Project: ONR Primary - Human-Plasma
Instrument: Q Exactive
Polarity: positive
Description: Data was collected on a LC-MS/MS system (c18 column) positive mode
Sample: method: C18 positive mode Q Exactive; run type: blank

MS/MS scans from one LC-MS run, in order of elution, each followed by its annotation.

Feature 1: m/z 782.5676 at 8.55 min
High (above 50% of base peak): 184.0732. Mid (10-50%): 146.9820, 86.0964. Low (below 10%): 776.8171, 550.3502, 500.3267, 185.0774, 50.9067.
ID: Composition C42H82NNaO8P+; not identified further.
Annotated peaks: m/z 86.0964 C5H12N+; m/z 146.9820 C2H5NaO4P+; m/z 550.3502 C27H53NO8P+

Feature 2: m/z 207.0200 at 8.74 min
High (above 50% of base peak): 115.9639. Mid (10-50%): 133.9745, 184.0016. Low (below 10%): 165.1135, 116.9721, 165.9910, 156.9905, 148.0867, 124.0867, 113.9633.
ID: Unassigned.

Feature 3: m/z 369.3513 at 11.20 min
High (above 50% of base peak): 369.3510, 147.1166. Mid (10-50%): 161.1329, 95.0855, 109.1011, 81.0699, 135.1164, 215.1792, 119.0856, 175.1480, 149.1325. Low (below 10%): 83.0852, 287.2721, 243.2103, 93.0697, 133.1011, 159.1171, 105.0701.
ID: Composition C27H45+; not identified further. Likely class: Steroids and steroid derivatives.
Annotated peaks: m/z 81.0699 C6H9+; m/z 83.0852 C6H11+; m/z 93.0697 C7H9+; m/z 95.0855 C7H11+; m/z 105.0701 C8H9+; m/z 109.1011 C8H13+; m/z 119.0856 C9H11+; m/z 133.1011 C10H13+; m/z 135.1164 C10H15+; m/z 147.1166 C11H15+; m/z 149.1325 C11H17+; m/z 159.1171 C12H15+; m/z 161.1329 C12H17+; m/z 175.1480 C13H19+; m/z 215.1792 C16H23+; m/z 243.2103 C18H27+; m/z 287.2721 C21H35+; m/z 369.3510 precursor

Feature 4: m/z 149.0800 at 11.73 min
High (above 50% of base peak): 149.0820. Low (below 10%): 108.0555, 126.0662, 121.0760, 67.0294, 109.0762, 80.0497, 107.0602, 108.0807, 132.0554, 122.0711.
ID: Composition C7H9N4+; not identified further.
Annotated peaks: m/z 67.0294 C3H3N2+; m/z 80.0497 C5H6N+; m/z 107.0602 C6H7N2+; m/z 108.0555 C5H6N3+; m/z 109.0762 C6H9N2+; m/z 122.0711 C6H8N3+; m/z 132.0554 C7H6N3+; m/z 149.0820 precursor

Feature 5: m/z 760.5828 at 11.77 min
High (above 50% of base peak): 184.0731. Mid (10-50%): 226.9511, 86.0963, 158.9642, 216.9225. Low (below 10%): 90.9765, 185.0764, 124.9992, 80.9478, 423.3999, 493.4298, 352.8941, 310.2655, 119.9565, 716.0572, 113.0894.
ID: [M+H]+ of PC 34:1, C42H82NO8P (rule-based lipid annotation).
Annotated peaks: m/z 86.0963 C5H12N+; m/z 184.0731 C5H15NO4P+

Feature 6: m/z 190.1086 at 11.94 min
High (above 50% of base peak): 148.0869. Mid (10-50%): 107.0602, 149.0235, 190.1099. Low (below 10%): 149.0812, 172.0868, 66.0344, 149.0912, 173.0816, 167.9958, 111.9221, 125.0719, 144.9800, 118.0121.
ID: Composition C9H12N5+; not identified further. Another ion of the same compound would help confirm this.
Annotated peaks: m/z 66.0344 C4H4N+; m/z 107.0602 C6H7N2+; m/z 148.0869 C8H10N3+; m/z 149.0812 C7H9N4+; m/z 173.0816 C9H9N4+; m/z 190.1099 precursor
